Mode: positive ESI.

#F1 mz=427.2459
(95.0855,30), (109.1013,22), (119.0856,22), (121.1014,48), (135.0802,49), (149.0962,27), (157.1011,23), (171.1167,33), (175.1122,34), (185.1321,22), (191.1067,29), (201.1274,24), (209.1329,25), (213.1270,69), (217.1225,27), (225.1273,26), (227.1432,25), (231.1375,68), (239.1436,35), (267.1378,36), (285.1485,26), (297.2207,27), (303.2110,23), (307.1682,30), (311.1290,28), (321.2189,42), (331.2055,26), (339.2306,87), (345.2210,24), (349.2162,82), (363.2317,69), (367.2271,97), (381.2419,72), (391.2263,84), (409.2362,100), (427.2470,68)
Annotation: Ion formula C26H35O5+; adduct and structure open. (p = 1.00). Elutes at 4.4 min.
Fragment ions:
- 95.0855 C7H11+
- 109.1013 C8H13+
- 119.0856 C9H11+
- 121.1014 C9H13+
- 135.0802 C9H11O+
- 149.0962 C10H13O+
- 157.1011 C12H13+
- 171.1167 C13H15+
- 175.1122 C12H15O+
- 185.1321 C14H17+
- 191.1067 C12H15O2+
- 201.1274 C14H17O+
- 209.1329 C16H17+
- 213.1270 C15H17O+
- 217.1225 C14H17O2+
- 225.1273 C16H17O+
- 227.1432 C16H19O+
- 231.1375 C15H19O2+
- 239.1436 C17H19O+
- 267.1378 C18H19O2+
- 285.1485 C18H21O3+
- 297.2207 C21H29O+
- 303.2110 C23H27+
- 307.1682 C21H23O2+
- 331.2055 C24H27O+ (C2H8O4 lost)
- 345.2210 C25H29O+ (CH6O4 lost)
- 349.2162 C24H29O2+ (C2H6O3 lost)
- 363.2317 C25H31O2+ (CH2O2 + H2O lost)
- 367.2271 C24H31O3+ (C2H4O2 lost)
- 381.2419 C25H33O3+ (CH2O2 lost)
- 391.2263 C26H31O3+ (2 H2O lost)
- 409.2362 C26H33O4+ (H2O lost)
- 427.2470 precursor

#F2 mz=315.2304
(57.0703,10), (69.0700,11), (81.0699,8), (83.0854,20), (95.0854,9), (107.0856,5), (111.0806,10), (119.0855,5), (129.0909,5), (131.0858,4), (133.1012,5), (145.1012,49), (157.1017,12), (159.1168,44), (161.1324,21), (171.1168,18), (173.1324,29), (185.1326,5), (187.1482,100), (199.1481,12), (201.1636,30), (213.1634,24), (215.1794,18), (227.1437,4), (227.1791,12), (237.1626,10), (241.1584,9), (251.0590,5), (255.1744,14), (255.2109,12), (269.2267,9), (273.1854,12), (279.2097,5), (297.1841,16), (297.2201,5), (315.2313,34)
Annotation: Ion formula C21H31O2+; adduct and structure open. (p = 0.99). Elutes at 4.4 min.
Fragment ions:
- 57.0703 C4H9+
- 69.0700 C5H9+
- 81.0699 C6H9+
- 83.0854 C6H11+
- 95.0854 C7H11+
- 107.0856 C8H11+
- 111.0806 C7H11O+
- 119.0855 C9H11+
- 129.0909 C7H13O2+
- 133.1012 C10H13+
- 145.1012 C11H13+
- 157.1017 C12H13+
- 159.1168 C12H15+
- 161.1324 C12H17+
- 171.1168 C13H15+
- 173.1324 C13H17+
- 185.1326 C14H17+
- 187.1482 C14H19+
- 199.1481 C15H19+
- 201.1636 C15H21+
- 213.1634 C16H21+
- 215.1794 C16H23+
- 227.1791 C17H23+ (C4H8O2 lost)
- 241.1584 C17H21O+ (C4H10O lost)
- 255.1744 C18H23O+ (C3H8O lost)
- 255.2109 C19H27+ (C2H4O2 lost)
- 269.2267 C20H29+ (CH2O2 lost)
- 273.1854 C18H25O2+ (C3H6 lost)
- 279.2097 C21H27+ (2 H2O lost)
- 315.2313 precursor

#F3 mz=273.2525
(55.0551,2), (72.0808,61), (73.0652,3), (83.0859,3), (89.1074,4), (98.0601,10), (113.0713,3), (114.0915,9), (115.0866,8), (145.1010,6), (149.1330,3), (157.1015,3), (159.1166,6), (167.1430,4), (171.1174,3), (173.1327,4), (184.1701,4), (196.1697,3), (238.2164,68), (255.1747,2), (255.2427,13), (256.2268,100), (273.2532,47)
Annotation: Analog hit: 3-hydroxylauroyl putrescine | CCCCCCCCCC(O)CC(=O)NCCCCN | [M+H]+ | delta -14.0157 | -CH2. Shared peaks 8, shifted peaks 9. Formula C15H32N2O2, [M+H]+. Reads as one CH2 fewer (demethylated form or lower homolog). Elutes at 4.4 min.
Fragment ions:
- 55.0551 C4H7+
- 72.0808 C4H10N+
- 73.0652 C4H9O+
- 83.0859 C6H11+
- 89.1074 C4H13N2+
- 98.0601 C5H8NO+
- 114.0915 C6H12NO+
- 115.0866 C5H11N2O+
- 149.1330 C11H17+
- 184.1701 C11H22NO+ (C4H11NO lost)
- 196.1697 C12H22NO+ (C3H11NO lost)
- 238.2164 C15H28NO+ (H2O + NH3 lost)
- 255.2427 C15H31N2O+ (H2O lost)
- 256.2268 C15H30NO2+ (NH3 lost)
- 273.2532 precursor

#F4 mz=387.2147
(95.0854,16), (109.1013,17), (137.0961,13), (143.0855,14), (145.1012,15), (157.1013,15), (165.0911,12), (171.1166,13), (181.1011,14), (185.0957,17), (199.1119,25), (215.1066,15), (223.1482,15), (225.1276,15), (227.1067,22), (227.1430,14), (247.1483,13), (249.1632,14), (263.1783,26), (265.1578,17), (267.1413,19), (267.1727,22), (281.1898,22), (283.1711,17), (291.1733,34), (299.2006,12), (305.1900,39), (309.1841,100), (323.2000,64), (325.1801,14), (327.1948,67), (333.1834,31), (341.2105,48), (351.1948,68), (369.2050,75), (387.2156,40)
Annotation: Ion formula C23H31O5+; adduct and structure open. (p = 1.00). Elutes at 4.4 min.
Fragment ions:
- 95.0854 C7H11+
- 109.1013 C8H13+
- 137.0961 C9H13O+
- 143.0855 C11H11+
- 145.1012 C11H13+
- 157.1013 C12H13+
- 165.0911 C10H13O2+
- 171.1166 C13H15+
- 181.1011 C14H13+
- 185.0957 C13H13O+
- 199.1119 C14H15O+
- 215.1066 C14H15O2+
- 223.1482 C17H19+
- 225.1276 C16H17O+
- 227.1067 C15H15O2+
- 227.1430 C16H19O+
- 249.1632 C19H21+
- 265.1578 C19H21O+
- 281.1898 C20H25O+
- 299.2006 C20H27O2+ (C3H4O3 lost)
- 305.1900 C22H25O+ (CH6O4 lost)
- 309.1841 C21H25O2+ (C2H6O3 lost)
- 323.2000 C22H27O2+ (CH2O2 + H2O lost)
- 325.1801 C21H25O3+ (C2H6O2 lost)
- 327.1948 C21H27O3+ (C2H4O2 lost)
- 341.2105 C22H29O3+ (CH2O2 lost)
- 351.1948 C23H27O3+ (2 H2O lost)
- 369.2050 C23H29O4+ (H2O lost)
- 387.2156 precursor

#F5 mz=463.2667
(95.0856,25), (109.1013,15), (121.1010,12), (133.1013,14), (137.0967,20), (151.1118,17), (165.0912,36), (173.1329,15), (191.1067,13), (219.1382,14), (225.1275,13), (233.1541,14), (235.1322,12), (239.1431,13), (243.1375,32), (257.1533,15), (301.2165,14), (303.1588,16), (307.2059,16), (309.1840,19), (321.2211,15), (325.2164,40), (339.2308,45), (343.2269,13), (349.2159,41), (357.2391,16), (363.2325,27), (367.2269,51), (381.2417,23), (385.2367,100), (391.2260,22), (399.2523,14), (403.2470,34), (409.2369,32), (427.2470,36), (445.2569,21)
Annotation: Ion formula C26H39O7+; adduct and structure open. (p = 0.96). Elutes at 4.4 min.
Fragment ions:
- 95.0856 C7H11+
- 109.1013 C8H13+
- 121.1010 C9H13+
- 133.1013 C10H13+
- 137.0967 C9H13O+
- 151.1118 C10H15O+
- 165.0912 C10H13O2+
- 173.1329 C13H17+
- 191.1067 C12H15O2+
- 219.1382 C14H19O2+
- 225.1275 C16H17O+
- 233.1541 C15H21O2+
- 235.1322 C14H19O3+
- 239.1431 C17H19O+
- 243.1375 C16H19O2+
- 257.1533 C17H21O2+
- 301.2165 C20H29O2+
- 303.1588 C18H23O4+
- 321.2211 C23H29O+
- 325.2164 C22H29O2+
- 339.2308 C23H31O2+
- 343.2269 C22H31O3+
- 349.2159 C24H29O2+
- 363.2325 C25H31O2+
- 367.2269 C24H31O3+ (C2H8O4 lost)
- 381.2417 C25H33O3+ (CH6O4 lost)
- 385.2367 C24H33O4+ (C2H6O3 lost)
- 391.2260 C26H31O3+ (H8O4 lost)
- 399.2523 C25H35O4+ (CH2O2 + H2O lost)
- 403.2470 C24H35O5+ (C2H4O2 lost)
- 409.2369 C26H33O4+ (3 H2O lost)
- 427.2470 C26H35O5+ (2 H2O lost)

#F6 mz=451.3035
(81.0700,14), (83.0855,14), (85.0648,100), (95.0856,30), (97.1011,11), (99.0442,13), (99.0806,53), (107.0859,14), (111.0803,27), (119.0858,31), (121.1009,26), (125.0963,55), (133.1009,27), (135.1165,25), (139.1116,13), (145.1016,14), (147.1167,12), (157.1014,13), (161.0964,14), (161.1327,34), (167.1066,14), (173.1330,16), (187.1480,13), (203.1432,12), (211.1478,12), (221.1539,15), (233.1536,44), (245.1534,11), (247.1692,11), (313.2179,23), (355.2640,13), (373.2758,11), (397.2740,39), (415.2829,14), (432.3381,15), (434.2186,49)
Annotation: Ion formula C26H43O6+; adduct and structure open. (p = 0.92). Elutes at 4.3 min.
Fragment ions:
- 81.0700 C6H9+
- 83.0855 C6H11+
- 85.0648 C5H9O+
- 95.0856 C7H11+
- 97.1011 C7H13+
- 99.0442 C5H7O2+
- 99.0806 C6H11O+
- 107.0859 C8H11+
- 111.0803 C7H11O+
- 119.0858 C9H11+
- 121.1009 C9H13+
- 125.0963 C8H13O+
- 133.1009 C10H13+
- 135.1165 C10H15+
- 139.1116 C9H15O+
- 145.1016 C11H13+
- 147.1167 C11H15+
- 157.1014 C12H13+
- 161.0964 C11H13O+
- 161.1327 C12H17+
- 167.1066 C10H15O2+
- 173.1330 C13H17+
- 187.1480 C14H19+
- 203.1432 C14H19O+
- 211.1478 C16H19+
- 221.1539 C14H21O2+
- 233.1536 C15H21O2+
- 245.1534 C16H21O2+
- 247.1692 C16H23O2+
- 355.2640 C24H35O2+ (C2H8O4 lost)
- 397.2740 C26H37O3+ (3 H2O lost)
- 415.2829 C26H39O4+ (2 H2O lost)

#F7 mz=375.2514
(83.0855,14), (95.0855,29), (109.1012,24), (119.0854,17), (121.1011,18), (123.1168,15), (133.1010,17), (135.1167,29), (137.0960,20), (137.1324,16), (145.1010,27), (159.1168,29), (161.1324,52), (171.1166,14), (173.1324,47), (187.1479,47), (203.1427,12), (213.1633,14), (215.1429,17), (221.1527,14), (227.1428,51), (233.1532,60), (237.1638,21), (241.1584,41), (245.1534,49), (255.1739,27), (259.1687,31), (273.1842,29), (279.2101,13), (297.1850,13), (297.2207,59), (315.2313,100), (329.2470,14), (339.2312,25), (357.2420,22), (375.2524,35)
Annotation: Ion formula C23H35O4+; adduct and structure open. (p = 0.98). Elutes at 4.4 min.
Fragment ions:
- 83.0855 C6H11+
- 95.0855 C7H11+
- 109.1012 C8H13+
- 119.0854 C9H11+
- 121.1011 C9H13+
- 123.1168 C9H15+
- 133.1010 C10H13+
- 135.1167 C10H15+
- 137.0960 C9H13O+
- 137.1324 C10H17+
- 145.1010 C11H13+
- 159.1168 C12H15+
- 161.1324 C12H17+
- 171.1166 C13H15+
- 173.1324 C13H17+
- 187.1479 C14H19+
- 203.1427 C14H19O+
- 213.1633 C16H21+
- 215.1429 C15H19O+
- 221.1527 C14H21O2+
- 227.1428 C16H19O+
- 233.1532 C15H21O2+
- 241.1584 C17H21O+
- 245.1534 C16H21O2+
- 255.1739 C18H23O+
- 259.1687 C17H23O2+
- 273.1842 C18H25O2+
- 279.2101 C21H27+ (C2H8O4 lost)
- 297.1850 C20H25O2+ (C3H10O2 lost)
- 297.2207 C21H29O+ (C2H6O3 lost)
- 315.2313 C21H31O2+ (C2H4O2 lost)
- 329.2470 C22H33O2+ (CH2O2 lost)
- 339.2312 C23H31O2+ (2 H2O lost)
- 357.2420 C23H33O3+ (H2O lost)
- 375.2524 precursor

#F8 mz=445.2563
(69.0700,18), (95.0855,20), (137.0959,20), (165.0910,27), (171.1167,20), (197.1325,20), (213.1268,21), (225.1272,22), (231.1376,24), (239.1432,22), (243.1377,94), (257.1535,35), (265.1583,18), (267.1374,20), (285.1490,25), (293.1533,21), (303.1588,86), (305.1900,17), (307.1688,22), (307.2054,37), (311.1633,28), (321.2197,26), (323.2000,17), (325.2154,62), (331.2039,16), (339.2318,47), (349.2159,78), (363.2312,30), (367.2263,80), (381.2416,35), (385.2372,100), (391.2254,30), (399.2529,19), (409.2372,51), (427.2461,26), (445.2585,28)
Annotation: Ion formula C26H37O6+; adduct and structure open. (p = 1.00). Elutes at 4.4 min.
Fragment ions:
- 69.0700 C5H9+
- 95.0855 C7H11+
- 137.0959 C9H13O+
- 165.0910 C10H13O2+
- 171.1167 C13H15+
- 197.1325 C15H17+
- 213.1268 C15H17O+
- 225.1272 C16H17O+
- 231.1376 C15H19O2+
- 239.1432 C17H19O+
- 243.1377 C16H19O2+
- 257.1535 C17H21O2+
- 265.1583 C19H21O+
- 267.1374 C18H19O2+
- 285.1490 C18H21O3+
- 303.1588 C18H23O4+
- 307.2054 C22H27O+
- 311.1633 C20H23O3+
- 323.2000 C22H27O2+
- 325.2154 C22H29O2+
- 339.2318 C23H31O2+
- 349.2159 C24H29O2+ (C2H8O4 lost)
- 363.2312 C25H31O2+ (CH6O4 lost)
- 367.2263 C24H31O3+ (C2H6O3 lost)
- 381.2416 C25H33O3+ (CH2O2 + H2O lost)
- 385.2372 C24H33O4+ (C2H4O2 lost)
- 391.2254 C26H31O3+ (3 H2O lost)
- 399.2529 C25H35O4+ (CH2O2 lost)
- 409.2372 C26H33O4+ (2 H2O lost)
- 445.2585 precursor

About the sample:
Sample origin: Pan troglodytes
MS platform: Q Exactive
Method: LC-MS/MS, Q Exactive, DDA
Material: feces
Extract: 50% methanol
Project: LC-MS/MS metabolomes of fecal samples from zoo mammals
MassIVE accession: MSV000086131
